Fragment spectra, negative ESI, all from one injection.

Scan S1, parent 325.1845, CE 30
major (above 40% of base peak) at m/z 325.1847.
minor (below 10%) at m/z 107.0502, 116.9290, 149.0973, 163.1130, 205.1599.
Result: C18H29O3S-; most likely C18H30O3S as [M-H]-. No structure assigned. (p = 0.85). Observed at 386 s.
Fragment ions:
  325.1847 C18H29O3S- (precursor)
  205.1599 C14H21O-
  163.1130 C11H15O-
  149.0973 C10H13O-
  107.0502 C7H7O-

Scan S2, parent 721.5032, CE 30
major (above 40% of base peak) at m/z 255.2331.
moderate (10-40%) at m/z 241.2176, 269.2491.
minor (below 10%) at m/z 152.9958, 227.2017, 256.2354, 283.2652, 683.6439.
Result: Head-group and chain ions give phosphatidylglycerol (or its isomer BMP): PG 16:0_16:0, C38H75O10P, [M-H]-. Observed at 386 s.
Fragment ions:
  283.2652 C18H35O2-
  269.2491 C17H33O2-
  255.2331 C16H31O2-
  241.2176 C15H29O2-
  227.2017 C14H27O2-
  152.9958 C3H6O5P-

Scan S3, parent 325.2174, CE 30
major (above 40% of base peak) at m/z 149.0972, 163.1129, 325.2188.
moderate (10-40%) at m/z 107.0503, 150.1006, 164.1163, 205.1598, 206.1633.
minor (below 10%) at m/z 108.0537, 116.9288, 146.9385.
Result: C22H29O2-; most likely C22H30O2 as [M-H]-. No structure assigned. Class: Benzene and substituted derivatives. (p = 0.98). Observed at 387 s.
Fragment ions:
  325.2188 C22H29O2- (precursor)
  205.1598 C14H21O-
  163.1129 C11H15O-
  149.0972 C10H13O-
  107.0503 C7H7O-
Ranked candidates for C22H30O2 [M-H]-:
  Cc1cc(Cc2cc(C)cc(C(C)(C)C)c2O)c(O)c(C(C)C)c1 (0.17)
  2,4-ditert-butyl-6-[(2-hydroxy-5-methylphenyl)methyl]phenol, Cc1ccc(O)c(Cc2cc(C(C)(C)C)cc(C(C)(C)C)c2O)c1 (0.05)
  2,6-ditert-butyl-4-[(2-hydroxy-5-methylphenyl)methyl]phenol, Cc1ccc(O)c(Cc2cc(C(C)(C)C)c(O)c(C(C)(C)C)c2)c1 (0.03)
  other (0.75)

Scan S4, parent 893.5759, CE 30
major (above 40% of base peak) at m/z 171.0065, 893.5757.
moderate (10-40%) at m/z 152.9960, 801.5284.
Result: No confident match or formula. Observed at 386 s.

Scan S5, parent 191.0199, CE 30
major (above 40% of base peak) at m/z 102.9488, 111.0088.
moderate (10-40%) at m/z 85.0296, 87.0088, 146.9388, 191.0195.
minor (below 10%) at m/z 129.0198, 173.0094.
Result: Citric acid, C6H8O7, [M-H]-, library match (level 2). SMILES O=C(O)CC(O)(CC(=O)O)C(=O)O. (Carboxylic acids and derivatives). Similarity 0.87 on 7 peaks. Observed at 387 s.
Fragment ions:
  191.0195 C6H7O7- (precursor)
  173.0094 C6H5O6- loss of H2O
  129.0198 C5H5O4- loss of CH2O3
  111.0088 C5H3O3- loss of CH4O4
  87.0088 C3H3O3-
  85.0296 C4H5O2-

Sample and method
Sample origin: Lacticaseibacillus casei
MS platform: Thermo Orbitrap Exploris 120
Preparation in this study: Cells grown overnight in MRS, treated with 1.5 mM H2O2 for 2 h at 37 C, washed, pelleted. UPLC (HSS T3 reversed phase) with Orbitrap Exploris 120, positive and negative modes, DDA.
Method: negative ion mode, reversed phase
Dose: 1.5 mM
Material: bacterial cells
Treatment: hydrogen peroxide oxidative stress
Time: 2 hours
Medium: MRS
Genotype: evolved strain
Project: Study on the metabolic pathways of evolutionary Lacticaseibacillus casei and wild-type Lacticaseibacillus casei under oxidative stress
